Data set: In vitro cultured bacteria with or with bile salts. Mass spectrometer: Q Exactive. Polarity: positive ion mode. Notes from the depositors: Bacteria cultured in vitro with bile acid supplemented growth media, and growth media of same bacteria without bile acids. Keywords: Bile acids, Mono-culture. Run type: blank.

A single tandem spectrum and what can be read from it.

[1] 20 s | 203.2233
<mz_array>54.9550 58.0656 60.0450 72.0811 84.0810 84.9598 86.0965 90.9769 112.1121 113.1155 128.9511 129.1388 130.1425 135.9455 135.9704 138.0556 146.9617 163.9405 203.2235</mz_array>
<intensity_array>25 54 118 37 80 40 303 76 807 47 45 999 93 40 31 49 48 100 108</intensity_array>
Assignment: Assigned ions: 129.1388 C7H17N2+, 86.0965 C5H12N+, 84.0810 C5H10N+, 58.0656 C3H8N+. Spermine, NCCCNCCCCNCCCN or a close isomer (C10H26N4, [M+H]+). Class: Organonitrogen compounds. (p = 0.90).
Chance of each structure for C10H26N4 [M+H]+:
Spermine, NCCCNCCCCNCCCN (45%)
something else (55%)
